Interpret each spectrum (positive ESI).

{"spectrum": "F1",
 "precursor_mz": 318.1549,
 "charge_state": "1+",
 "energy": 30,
 "msms": {"318.157": [24, "C14H24NO7+ (precursor)"],"265.107": [68, "C14H17O5+ (loss of 2 H2O + NH3)"],"247.097": [80, "C14H15O4+ (loss of H9NO3)"],"229.087": [77, "C14H13O3+ (loss of H11NO4)"],"218.223": 48,"205.086": [155, "C12H13O3+"],"187.075": [232, "C12H11O2+"],"180.086": [91, "C6H14NO5+"],"179.070": 22,"163.060": [128, "C6H11O5+"],"156.103": [50, "C8H14NO2+"],"146.060": 85,"145.050": [638, "C6H9O4+"],"139.039": [75, "C7H7O3+"],"127.039": [298, "C6H7O3+"],"124.040": 25,"121.065": [1000, "C8H9O+"],"109.029": [67, "C6H5O2+"],"99.044": [55, "C5H7O2+"],"97.029": [222, "C5H5O2+"],"91.039": [114, "C3H7O3+"],"85.028": [982, "C4H5O2+"],"81.034": 20,"69.034": [85, "C4H5O+"],"61.029": [59, "C2H5O2+"]}}
Result: The ion is C14H24NO7+. Confidence 1.00. RT = 4.3 min

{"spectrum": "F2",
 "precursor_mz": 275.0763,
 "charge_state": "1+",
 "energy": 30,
 "msms": {"163.060": 50,"145.050": [319, "C6H9O4+"],"127.039": [262, "C6H7O3+"],"113.023": [1000, "C5H5O3+"],"109.028": [67, "C6H5O2+"],"99.044": 35,"97.029": [182, "C5H5O2+"],"95.013": [87, "C5H3O2+"],"91.039": [71, "C3H7O3+"],"87.044": 27,"85.028": [863, "C4H5O2+"],"81.034": [27, "C5H5O+"],"73.029": 26,"69.034": [83, "C4H5O+"],"61.029": [58, "C2H5O2+"],"57.034": [25, "C3H5O+"]}}
Result: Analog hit: 2-methyl-3-[(2S,3R,4S,5S,6R)-3,4,5-trihydroxy-6-(hydroxymethyl)oxan-2-yl]oxypyran-4-one | Cc1occc(=O)c1OC1OC(CO)C(O)C(O)C1O | [M+H]+ | delta -14.0157 | -CH2. Ion C11H15O8+, neutral C11H14O8. The formula is firmer than the structure. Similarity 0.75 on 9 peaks. RT = 2.5 min

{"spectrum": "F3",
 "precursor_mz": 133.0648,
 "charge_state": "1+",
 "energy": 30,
 "msms": {"133.065": [1000, "C9H9O+ (precursor)"],"118.042": [75, "C8H6O+•"],"115.055": 10,"105.070": [374, "C8H9+ (loss of CO)"],"103.054": [38, "C8H7+ (loss of CH2O)"],"79.054": [26, "C6H7+ (loss of C3H2O)"],"55.018": 8}}
Result: The ion is C9H9O+. Confidence 1.00. RT = 4.3 min

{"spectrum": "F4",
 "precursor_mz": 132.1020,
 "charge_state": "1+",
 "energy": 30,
 "msms": {"132.102": [1000, "C6H14NO2+ (precursor)"],"114.091": [226, "C6H12NO+ (loss of H2O)"],"88.076": [50, "C4H10NO+ (loss of C2H4O)"],"86.096": [13, "C5H12N+ (loss of CH2O2)"],"84.081": [24, "C5H10N+ (loss of CH4O2)"],"84.044": 5,"70.065": [93, "C4H8N+ (loss of C2H6O2)"]}}
Result: Tentative: 4-(2-Hydroxyethyl)morpholine (C6H13NO2, [M+H]+), OCCN1CCOCC1, or a close isomer. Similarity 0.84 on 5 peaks. RT = 3.5 min

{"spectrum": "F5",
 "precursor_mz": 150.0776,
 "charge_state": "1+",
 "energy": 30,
 "msms": {"150.078": [1000, "C6H8N5+ (precursor)"],"133.051": [49, "C6H5N4+ (loss of NH3)"],"122.060": 15,"94.065": 16,"91.069": 9}}
Result: C6H8N5+; most likely C6H7N5 as [M+H]+. No structure assigned. Confidence 0.99. RT = 4.6 min.
Candidates for C6H7N5 [M+H]+, with the chance of each: 0.07 3-methyladenine, Cn1cnc(N)c2ncnc1-2 | 0.07 7-Methyladenine, Cn1cnc2ncnc(N)c21 | 0.06 6-amino-9-methyl-9H-purin-9-ium, CN1C=Nc2c(N)ncnc21 | 0.80 not listed

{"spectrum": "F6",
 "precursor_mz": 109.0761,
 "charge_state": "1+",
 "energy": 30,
 "msms": {"109.076": [1000, "C6H9N2+ (precursor)"],"94.052": [21, "C5H6N2+•"],"82.065": [20, "C5H8N+ (loss of HCN)"],"81.070": 6,"81.045": [11, "C4H5N2+ (loss of C2H4)"],"81.034": 21,"68.050": [17, "C4H6N+ (loss of C2H3N)"],"67.054": [10, "C5H7+ (loss of CH2N2)"],"53.039": [6, "C4H5+ (loss of C2H4N2)"]}}
Result: The ion is C6H9N2+. Confidence 1.00. RT = 2.8 min

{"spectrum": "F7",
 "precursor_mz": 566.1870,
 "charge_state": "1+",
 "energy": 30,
 "msms": {"481.113": 27,"355.118": [706, "C20H19O6+"],"351.071": [42, "C16H15O9+"],"337.108": [199, "C20H17O5+"],"325.107": [686, "C19H17O5+"],"309.112": 31,"307.097": [79, "C19H15O4+"],"305.082": [123, "C19H13O4+"],"293.081": [76, "C18H13O4+"],"277.087": 50,"265.086": [46, "C17H13O3+"],"231.065": [45, "C13H11O4+"],"218.082": 27,"213.055": 37,"201.055": [977, "C12H9O3+"],"193.050": 38,"180.078": 31,"179.070": [132, "C10H11O3+"],"177.055": [1000, "C10H9O3+"],"175.039": [274, "C10H7O3+"],"165.055": 29,"162.068": [146, "C10H10O2+•"],"161.060": [131, "C10H9O2+"],"151.075": [94, "C9H11O2+"],"150.068": 43,"149.060": [81, "C9H9O2+"],"147.044": [89, "C9H7O2+"],"145.028": [144, "C9H5O2+"],"137.060": [180, "C8H9O2+"],"133.065": 29,"133.029": [57, "C8H5O2+"],"119.049": [104, "C8H7O+"]}}
Result: The ion is C26H32NO13+. Confidence 0.99. RT = 4.3 min

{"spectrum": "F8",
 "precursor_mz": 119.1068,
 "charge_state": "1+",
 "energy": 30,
 "msms": {"91.055": 86,"91.021": 58,"65.006": 200,"62.990": 49,"57.070": [136, "C4H9+ (loss of C2H6O2)"],"55.055": [1000, "C4H7+ (loss of C2H8O2)"]}}
Result: C6H15O2+; most likely C6H14O2 as [M+H]+. No structure assigned. Confidence 1.00. RT = 2.5 min.
Candidates for C6H14O2 [M+H]+, with the chance of each: 0.35 1,6-hexanediol, OCCCCCCO | 0.07 4-Methyl-1,2-dihydroxypentane, CC(C)CC(O)CO | 0.05 1,2-Hexanediol, CCCCC(O)CO | 0.53 not listed

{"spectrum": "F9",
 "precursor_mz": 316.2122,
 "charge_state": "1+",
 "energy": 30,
 "msms": {"316.212": [688, "C16H30NO5+ (precursor)"],"184.170": 24,"145.050": [41, "C6H9O4+"],"128.107": 33,"123.117": [229, "C9H15+"],"119.049": 21,"115.039": 34,"102.091": [1000, "C5H12NO+"],"85.028": [61, "C4H5O2+"],"84.081": 28,"81.070": 39,"62.060": [54, "C2H8NO+"]}}
Result: C16H30NO5+; most likely C16H29NO5 as [M+H]+. No structure assigned. Confidence 0.90. RT = 2.4 min.
Candidates for C16H29NO5 [M+H]+, with the chance of each: 0.11 COC(=O)CCC(=O)OCCN1C(C)(C)CC(O)CC1(C)C | 0.03 CC1(C)CC(OC(=O)CCCC(=O)O)CC(C)(C)N1CCO (in silico) | 0.03 COC(=O)CCC(=O)OC1CC(C)(C)N(CCO)C(C)(C)C1 (in silico) | 0.83 not listed

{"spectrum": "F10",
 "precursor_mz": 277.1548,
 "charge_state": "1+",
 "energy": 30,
 "msms": {"277.155": [707, "C15H21N2O3+ (precursor)"],"218.081": [1000, "C12H12NO3+ (loss of C3H9N)"],"190.086": [294, "C11H12NO2+ (loss of C4H9NO)"],"146.060": [57, "C9H8NO+"],"132.045": [79, "C8H6NO+"],"87.044": 27}}
Result: C15H21N2O3+; most likely C15H21N2O3 as [M]+. No structure assigned. Confidence 0.70. RT = 2.8 min.
Candidates for C15H21N2O3 [M]+, with the chance of each: 0.13 C[N+](C)(C)CCOC(=O)CC1C(=O)Nc2ccccc21 (in silico) | 0.87 not listed

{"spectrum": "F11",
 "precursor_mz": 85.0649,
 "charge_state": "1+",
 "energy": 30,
 "msms": {"85.065": [1000, "C5H9O+ (precursor)"],"67.055": [12, "C5H7+ (loss of H2O)"],"57.070": [9, "C4H9+ (loss of CO)"],"57.053": 38,"57.034": [82, "C3H5O+ (loss of C2H4)"],"56.050": 8,"55.018": [11, "C3H3O+ (loss of C2H6)"]}}
Result: The ion is C5H9O+. Possibly formed in the source. Confidence 1.00. RT = 3.8 min

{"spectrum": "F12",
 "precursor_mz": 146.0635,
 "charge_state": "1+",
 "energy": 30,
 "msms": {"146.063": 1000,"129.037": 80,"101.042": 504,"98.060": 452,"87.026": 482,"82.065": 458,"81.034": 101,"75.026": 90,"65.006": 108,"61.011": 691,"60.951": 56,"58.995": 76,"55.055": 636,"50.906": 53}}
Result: Not annotated. RT = 3.7 min

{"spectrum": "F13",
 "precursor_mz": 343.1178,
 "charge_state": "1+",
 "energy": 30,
 "msms": {"343.119": [105, "C19H19O6+ (precursor)"],"325.107": [1000, "C19H17O5+ (loss of H2O)"],"311.092": [49, "C18H15O5+ (loss of CH4O)"],"310.083": [143, "C18H14O5+•"],"307.096": [812, "C19H15O4+ (loss of 2 H2O)"],"297.112": [270, "C18H17O4+ (loss of CH2O2)"],"294.089": 57,"293.081": [704, "C18H13O4+ (loss of CH6O2)"],"292.073": [209, "C18H12O4+•"],"283.097": [156, "C17H15O4+ (loss of C2H4O2)"],"282.089": 74,"279.103": [79, "C18H15O3+ (loss of CH2O2 + H2O)"],"278.057": [110, "C17H10O4+•"],"265.086": [809, "C17H13O3+ (loss of C2H6O3)"],"264.079": 66,"261.055": [60, "C17H9O3+ (loss of C2H10O3)"],"251.071": [50, "C16H11O3+ (loss of C3H8O3)"],"250.063": [130, "C16H10O3+•"],"247.076": [74, "C17H11O2+ (loss of C2H8O4)"],"240.233": 46,"237.091": [242, "C16H13O2+"],"234.068": 44,"233.060": [276, "C16H9O2+"],"219.066": [70, "C12H11O4+"],"205.065": [117, "C15H9O+"],"201.055": [396, "C12H9O3+"],"187.039": [58, "C11H7O3+"],"186.031": 42,"175.075": [122, "C11H11O2+"],"175.039": [51, "C10H7O3+"],"173.060": [67, "C11H9O2+"],"151.039": [49, "C8H7O3+"],"149.060": [56, "C9H9O2+"],"147.047": 74,"143.049": [46, "C10H7O+"],"137.060": [331, "C8H9O2+"]}}
Result: The ion is C19H19O6+. Confidence 1.00. RT = 3.6 min

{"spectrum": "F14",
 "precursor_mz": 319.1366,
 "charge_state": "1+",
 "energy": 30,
 "msms": {"319.136": [1000, "C12H24NaO8+ (precursor)"],"157.084": [24, "C6H14NaO3+"],"122.068": 7,"121.065": [8, "C8H9O+"],"86.032": 7,"85.028": [15, "C4H5O2+"]}}
Result: C12H24NaO8+; most likely C12H24O8 as [M+Na]+. No structure assigned. Confidence 0.99. RT = 4.2 min

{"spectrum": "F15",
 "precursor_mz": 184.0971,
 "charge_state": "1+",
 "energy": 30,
 "msms": {"184.097": [1000, "C9H14NO3+ (precursor)"],"166.086": [131, "C9H12NO2+ (loss of H2O)"],"166.050": 227,"156.101": 15,"148.039": 28,"142.086": [227, "C7H12NO2+ (loss of C2H2O)"],"139.123": 123,"131.070": [38, "C6H11O3+ (loss of C3H3N)"],"130.087": 14,"124.076": [523, "C7H10NO+ (loss of C2H4O2)"],"113.060": [67, "C6H9O2+ (loss of C3H5NO)"],"112.112": 12,"112.076": 16,"96.081": 20,"95.049": [114, "C6H7O+ (loss of C3H7NO2)"],"86.096": [64, "C5H12N+ (loss of C4H2O3)"],"85.065": [27, "C5H9O+ (loss of C4H5NO2)"],"73.028": [22, "C3H5O2+"],"72.044": 14,"69.070": [22, "C5H9+"],"67.054": [22, "C5H7+"],"57.070": [31, "C4H9+"],"55.018": 14}}
Result: The ion is C9H14NO3+. Confidence 1.00. RT = 3.3 min

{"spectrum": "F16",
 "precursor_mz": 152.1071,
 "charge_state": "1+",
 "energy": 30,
 "msms": {"152.107": [1000, "C9H14NO+ (precursor)"],"134.096": [14, "C9H12N+ (loss of H2O)"],"134.059": 6,"124.112": [41, "C8H14N+ (loss of CO)"],"124.076": [74, "C7H10NO+ (loss of C2H4)"],"108.081": [140, "C7H10N+ (loss of C2H4O)"],"107.085": [14, "C8H11+ (loss of CH3NO)"],"107.049": [28, "C7H7O+ (loss of C2H7N)"],"106.065": [7, "C7H8N+ (loss of C2H6O)"],"106.037": 15,"83.085": [6, "C6H11+ (loss of C3H3NO)"],"82.065": [17, "C5H8N+ (loss of C4H6O)"],"81.070": [16, "C6H9+ (loss of C3H5NO)"],"79.054": [49, "C6H7+ (loss of C3H7NO)"],"67.054": [13, "C5H7+ (loss of C4H7NO)"]}}
Result: The ion is C9H14NO+. Confidence 1.00. RT = 2.7 min

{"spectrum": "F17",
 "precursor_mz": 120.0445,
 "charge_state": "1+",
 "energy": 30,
 "msms": {"120.045": [1000, "C7H6NO+ (precursor)"],"110.060": 25,"96.995": 26,"92.050": [872, "C6H6N+ (loss of CO)"],"74.060": 52,"65.039": [132, "C5H5+ (loss of C2HNO)"],"56.050": 29}}
Result: The ion is C7H6NO+. Confidence 1.00. RT = 2.4 min

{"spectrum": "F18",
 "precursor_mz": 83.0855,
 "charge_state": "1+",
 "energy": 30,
 "msms": {"83.086": [114, "C6H11+ (precursor)"],"56.050": 56,"55.055": [1000, "C4H7+ (loss of C2H4)"],"53.039": 31}}
Result: The ion is C6H11+. Confidence 0.99. RT = 3.2 min

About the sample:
Source: Arabidopsis thaliana
MS platform: Thermo Q Exactive HF hybrid Orbitrap
This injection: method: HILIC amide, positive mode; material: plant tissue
Title: Arabidopsis Nit1 knockout metabolomics
